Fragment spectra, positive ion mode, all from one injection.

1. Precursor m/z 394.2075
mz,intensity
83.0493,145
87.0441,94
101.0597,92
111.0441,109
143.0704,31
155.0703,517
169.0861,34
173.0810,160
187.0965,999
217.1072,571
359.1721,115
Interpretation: Likely formula C17H28O9 ([M+NH4]+, ion C17H32NO9+). Likely class: Carboxylic acids and derivatives. RT 420 s.
Structure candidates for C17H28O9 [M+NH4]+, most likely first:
0.14 COC(=O)CCCCC(=O)OCCOCCOC(=O)CCCCC(=O)O (in silico)
0.86 other
Assigned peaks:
217.1072 C10H17O5+
187.0965 C9H15O4+
173.0810 C8H13O4+
155.0703 C8H11O3+
111.0441 C6H7O2+
101.0597 C5H9O2+
87.0441 C4H7O2+
83.0493 C5H7O+

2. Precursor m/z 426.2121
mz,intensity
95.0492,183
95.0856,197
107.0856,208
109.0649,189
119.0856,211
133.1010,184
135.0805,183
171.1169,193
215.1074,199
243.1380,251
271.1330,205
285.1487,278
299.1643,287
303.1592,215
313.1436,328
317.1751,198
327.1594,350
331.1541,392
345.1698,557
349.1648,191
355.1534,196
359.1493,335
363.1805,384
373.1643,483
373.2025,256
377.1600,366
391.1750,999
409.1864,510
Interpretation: Likely formula C21H28O8 ([M+NH4]+, ion C21H32NO8+). RT 413 s.
Assigned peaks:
409.1864 C21H29O8+ (loss of NH3)
391.1750 C21H27O7+ (loss of H2O + NH3)
377.1600 C20H25O7+ (loss of CH7NO)
373.1643 C21H25O6+ (loss of 2 H2O + NH3)
363.1805 C20H27O6+ (loss of CH5NO2)
359.1493 C20H23O6+ (loss of CH9NO2)
355.1534 C21H23O5+ (loss of H9NO3)
349.1648 C19H25O6+ (loss of C2H7NO2)
345.1698 C20H25O5+ (loss of CH7NO3)
331.1541 C19H23O5+ (loss of C2H9NO3)
327.1594 C20H23O4+ (loss of CH9NO4)
317.1751 C19H25O4+
313.1436 C19H21O4+
303.1592 C18H23O4+
299.1643 C19H23O3+
285.1487 C18H21O3+
243.1380 C16H19O2+
215.1074 C14H15O2+
171.1169 C13H15+
135.0805 C9H11O+
133.1010 C10H13+
119.0856 C9H11+
109.0649 C7H9O+
107.0856 C8H11+
95.0856 C7H11+
95.0492 C6H7O+

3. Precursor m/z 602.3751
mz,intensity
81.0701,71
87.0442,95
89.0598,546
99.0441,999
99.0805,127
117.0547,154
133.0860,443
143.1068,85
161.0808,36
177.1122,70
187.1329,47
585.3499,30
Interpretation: Likely formula C27H52O13 ([M+NH4]+, ion C27H56NO13+). RT 415 s.
Assigned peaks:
187.1329 C10H19O3+
177.1122 C8H17O4+
143.1068 C8H15O2+
133.0860 C6H13O3+
117.0547 C5H9O3+
99.0805 C6H11O+
99.0441 C5H7O2+
89.0598 C4H9O2+
87.0442 C4H7O2+
81.0701 C6H9+

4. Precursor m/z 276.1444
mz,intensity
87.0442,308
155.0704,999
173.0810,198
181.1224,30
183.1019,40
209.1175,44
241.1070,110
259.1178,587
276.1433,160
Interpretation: Ion formula C12H22NO6+; adduct and structure open. RT 422 s.
Assigned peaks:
276.1433 precursor
259.1178 C12H19O6+ (loss of NH3)
241.1070 C12H17O5+ (loss of H2O + NH3)
183.1019 C10H15O3+ (loss of C2H7NO3)
173.0810 C8H13O4+
155.0704 C8H11O3+
87.0442 C4H7O2+

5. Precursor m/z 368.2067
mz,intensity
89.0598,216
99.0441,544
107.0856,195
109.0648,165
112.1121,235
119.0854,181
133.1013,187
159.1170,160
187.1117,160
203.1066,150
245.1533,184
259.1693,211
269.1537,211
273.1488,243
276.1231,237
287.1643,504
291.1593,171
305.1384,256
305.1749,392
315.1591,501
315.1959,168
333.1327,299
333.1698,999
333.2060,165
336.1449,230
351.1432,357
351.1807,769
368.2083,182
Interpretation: Ion formula C19H30NO6+; adduct and structure open. RT 417 s.
Assigned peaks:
368.2083 precursor
351.1807 C19H27O6+ (loss of NH3)
333.1698 C19H25O5+ (loss of H2O + NH3)
315.1591 C19H23O4+ (loss of 2 H2O + NH3)
305.1749 C18H25O4+ (loss of CH5NO2)
305.1384 C17H21O5+ (loss of C2H9NO)
291.1593 C17H23O4+ (loss of C2H7NO2)
287.1643 C18H23O3+ (loss of CH7NO3)
273.1488 C17H21O3+ (loss of C2H9NO3)
269.1537 C18H21O2+ (loss of CH9NO4)
259.1693 C17H23O2+
245.1533 C16H21O2+
203.1066 C13H15O2+
187.1117 C13H15O+
159.1170 C12H15+
133.1013 C10H13+
119.0854 C9H11+
109.0648 C7H9O+
107.0856 C8H11+
99.0441 C5H7O2+
89.0598 C4H9O2+

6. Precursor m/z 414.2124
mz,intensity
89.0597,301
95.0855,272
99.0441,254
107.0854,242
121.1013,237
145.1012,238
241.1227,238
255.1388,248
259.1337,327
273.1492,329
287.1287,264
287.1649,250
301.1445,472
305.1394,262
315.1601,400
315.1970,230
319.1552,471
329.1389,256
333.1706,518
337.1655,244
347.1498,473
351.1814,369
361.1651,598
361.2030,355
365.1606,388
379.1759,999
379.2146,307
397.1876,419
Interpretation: Likely formula C20H28O8 ([M+NH4]+, ion C20H32NO8+). RT 418 s.
Assigned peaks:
379.1759 C20H27O7+ (loss of H2O + NH3)
365.1606 C19H25O7+ (loss of CH7NO)
361.1651 C20H25O6+ (loss of 2 H2O + NH3)
351.1814 C19H27O6+ (loss of CH5NO2)
347.1498 C19H23O6+ (loss of CH9NO2)
337.1655 C18H25O6+ (loss of C2H7NO2)
333.1706 C19H25O5+ (loss of CH7NO3)
329.1389 C19H21O5+ (loss of CH11NO3)
315.1601 C19H23O4+ (loss of CH9NO4)
305.1394 C17H21O5+
301.1445 C18H21O4+
287.1649 C18H23O3+
287.1287 C17H19O4+
273.1492 C17H21O3+
255.1388 C17H19O2+
145.1012 C11H13+
121.1013 C9H13+
107.0854 C8H11+
99.0441 C5H7O2+
95.0855 C7H11+
89.0597 C4H9O2+

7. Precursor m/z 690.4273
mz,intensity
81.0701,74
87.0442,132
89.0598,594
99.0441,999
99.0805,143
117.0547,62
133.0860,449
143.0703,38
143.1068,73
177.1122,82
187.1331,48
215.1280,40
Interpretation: Likely formula C31H60O15 ([M+NH4]+, ion C31H64NO15+). Likely class: Organooxygen compounds. RT 420 s.
Structure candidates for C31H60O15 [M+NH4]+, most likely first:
0.19 C#CCOCCOCCOCCOCCOCCOCCOCCOCCOCCOCCOCCOCCOCCOCCO
0.06 C=CC(=O)OCCOCCOCCOCCOCCOCCOCCOCCOCCOCCOCCOCCOCCOCC
0.75 other
Assigned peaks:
215.1280 C11H19O4+
187.1331 C10H19O3+
177.1122 C8H17O4+
143.1068 C8H15O2+
133.0860 C6H13O3+
117.0547 C5H9O3+
99.0805 C6H11O+
99.0441 C5H7O2+
89.0598 C4H9O2+
87.0442 C4H7O2+
81.0701 C6H9+

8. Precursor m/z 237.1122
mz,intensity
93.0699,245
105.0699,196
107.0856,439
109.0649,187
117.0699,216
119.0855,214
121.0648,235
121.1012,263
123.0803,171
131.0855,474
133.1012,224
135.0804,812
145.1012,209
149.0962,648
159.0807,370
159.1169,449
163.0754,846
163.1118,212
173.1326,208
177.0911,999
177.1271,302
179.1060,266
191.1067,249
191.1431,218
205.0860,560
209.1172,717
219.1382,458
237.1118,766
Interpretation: Ion formula C13H17O4+; adduct and structure open. RT 420 s.
Assigned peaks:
237.1118 precursor
209.1172 C12H17O3+ (loss of CO)
205.0860 C12H13O3+ (loss of CH4O)
191.1067 C12H15O2+ (loss of CH2O2)
179.1060 C11H15O2+ (loss of C2H2O2)
177.0911 C11H13O2+ (loss of C2H4O2)
163.1118 C11H15O+ (loss of C2H2O3)
163.0754 C10H11O2+ (loss of C3H6O2)
159.1169 C12H15+ (loss of CH2O4)
159.0807 C11H11O+ (loss of C2H6O3)
149.0962 C10H13O+ (loss of C3H4O3)
145.1012 C11H13+ (loss of C2H4O4)
135.0804 C9H11O+
133.1012 C10H13+
131.0855 C10H11+
123.0803 C8H11O+
121.1012 C9H13+
121.0648 C8H9O+
119.0855 C9H11+
117.0699 C9H9+
109.0649 C7H9O+
107.0856 C8H11+
105.0699 C8H9+
93.0699 C7H9+

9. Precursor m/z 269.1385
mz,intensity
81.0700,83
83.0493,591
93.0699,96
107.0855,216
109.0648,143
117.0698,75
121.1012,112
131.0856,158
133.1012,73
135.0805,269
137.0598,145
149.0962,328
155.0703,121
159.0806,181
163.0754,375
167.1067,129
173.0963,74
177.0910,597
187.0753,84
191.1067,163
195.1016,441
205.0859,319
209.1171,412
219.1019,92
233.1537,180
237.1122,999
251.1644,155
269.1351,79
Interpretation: Likely formula C14H20O5 ([M+H]+, ion C14H21O5+). RT 422 s.
Structure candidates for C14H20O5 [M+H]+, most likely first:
0.14 COC(=O)CC=CCC1C(=O)CCC1CC(=O)OC
0.86 other
Assigned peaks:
237.1122 C13H17O4+ (loss of CH4O)
219.1019 C13H15O3+ (loss of CH6O2)
209.1171 C12H17O3+ (loss of C2H4O2)
205.0859 C12H13O3+ (loss of C2H8O2)
195.1016 C11H15O3+ (loss of C3H6O2)
191.1067 C12H15O2+ (loss of C2H6O3)
187.0753 C12H11O2+ (loss of C2H10O3)
177.0910 C11H13O2+ (loss of C3H8O3)
173.0963 C12H13O+ (loss of C2H8O4)
167.1067 C10H15O2+
163.0754 C10H11O2+
159.0806 C11H11O+
155.0703 C8H11O3+
149.0962 C10H13O+
137.0598 C8H9O2+
135.0805 C9H11O+
133.1012 C10H13+
131.0856 C10H11+
121.1012 C9H13+
117.0698 C9H9+
109.0648 C7H9O+
107.0855 C8H11+
93.0699 C7H9+
83.0493 C5H7O+
81.0700 C6H9+

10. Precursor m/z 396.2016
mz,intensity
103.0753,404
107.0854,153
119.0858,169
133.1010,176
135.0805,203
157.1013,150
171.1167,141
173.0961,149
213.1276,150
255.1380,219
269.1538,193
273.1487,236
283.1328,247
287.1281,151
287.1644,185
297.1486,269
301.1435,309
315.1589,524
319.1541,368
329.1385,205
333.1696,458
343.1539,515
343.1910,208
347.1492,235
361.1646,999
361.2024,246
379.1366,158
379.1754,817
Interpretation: Likely formula C20H26O7 ([M+NH4]+, ion C20H30NO7+). RT 417 s.
Assigned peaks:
379.1754 C20H27O7+ (loss of NH3)
361.1646 C20H25O6+ (loss of H2O + NH3)
347.1492 C19H23O6+ (loss of CH7NO)
343.1539 C20H23O5+ (loss of 2 H2O + NH3)
333.1696 C19H25O5+ (loss of CH5NO2)
329.1385 C19H21O5+ (loss of CH9NO2)
319.1541 C18H23O5+ (loss of C2H7NO2)
315.1589 C19H23O4+ (loss of CH7NO3)
301.1435 C18H21O4+ (loss of C2H9NO3)
297.1486 C19H21O3+ (loss of CH9NO4)
287.1644 C18H23O3+
287.1281 C17H19O4+
283.1328 C18H19O3+
273.1487 C17H21O3+
269.1538 C18H21O2+
255.1380 C17H19O2+
213.1276 C15H17O+
173.0961 C12H13O+
171.1167 C13H15+
157.1013 C12H13+
135.0805 C9H11O+
133.1010 C10H13+
119.0858 C9H11+
107.0854 C8H11+
103.0753 C5H11O2+

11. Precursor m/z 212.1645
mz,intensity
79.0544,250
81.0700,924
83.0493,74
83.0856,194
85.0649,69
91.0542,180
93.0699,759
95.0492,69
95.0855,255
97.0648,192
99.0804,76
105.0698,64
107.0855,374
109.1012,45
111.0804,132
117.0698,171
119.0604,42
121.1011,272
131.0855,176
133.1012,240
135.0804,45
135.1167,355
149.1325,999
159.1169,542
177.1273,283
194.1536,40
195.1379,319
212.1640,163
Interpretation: Ion formula C12H22NO2+; adduct and structure open. RT 412 s.
Assigned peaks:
212.1640 precursor
195.1379 C12H19O2+ (loss of NH3)
194.1536 C12H20NO+ (loss of H2O)
177.1273 C12H17O+ (loss of H2O + NH3)
159.1169 C12H15+ (loss of 2 H2O + NH3)
149.1325 C11H17+ (loss of CH5NO2)
135.1167 C10H15+ (loss of C2H7NO2)
135.0804 C9H11O+ (loss of C3H11NO)
133.1012 C10H13+ (loss of C2H9NO2)
131.0855 C10H11+ (loss of C2H11NO2)
121.1011 C9H13+ (loss of C3H9NO2)
117.0698 C9H9+ (loss of C3H13NO2)
111.0804 C7H11O+
109.1012 C8H13+
107.0855 C8H11+
105.0698 C8H9+
99.0804 C6H11O+
97.0648 C6H9O+
95.0855 C7H11+
95.0492 C6H7O+
93.0699 C7H9+
91.0542 C7H7+
85.0649 C5H9O+
83.0856 C6H11+
83.0493 C5H7O+
81.0700 C6H9+
79.0544 C6H7+

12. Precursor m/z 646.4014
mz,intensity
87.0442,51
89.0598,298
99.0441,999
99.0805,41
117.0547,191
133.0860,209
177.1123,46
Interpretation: Likely formula C29H56O14 ([M+NH4]+, ion C29H60NO14+). RT 423 s.
Structure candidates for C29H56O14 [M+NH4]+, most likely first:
0.21 C#CCOCCOCCOCCOCCOCCOCCOCCOCCOCCOCCOCCOCCOCCO
0.79 other
Assigned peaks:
177.1123 C8H17O4+
133.0860 C6H13O3+
117.0547 C5H9O3+
99.0805 C6H11O+
99.0441 C5H7O2+
89.0598 C4H9O2+
87.0442 C4H7O2+

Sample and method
Source given for the study: environmental samples
MS platform: Q Exactive
Study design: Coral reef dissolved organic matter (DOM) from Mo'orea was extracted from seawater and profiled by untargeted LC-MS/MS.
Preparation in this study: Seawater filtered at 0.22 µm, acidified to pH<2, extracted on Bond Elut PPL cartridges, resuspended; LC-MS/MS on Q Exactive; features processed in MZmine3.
Material: seawater DOM (PPL extract)
Method: Q Exactive LC-MS/MS, PPL extract
Setting: coral reef, Mo'orea
Project: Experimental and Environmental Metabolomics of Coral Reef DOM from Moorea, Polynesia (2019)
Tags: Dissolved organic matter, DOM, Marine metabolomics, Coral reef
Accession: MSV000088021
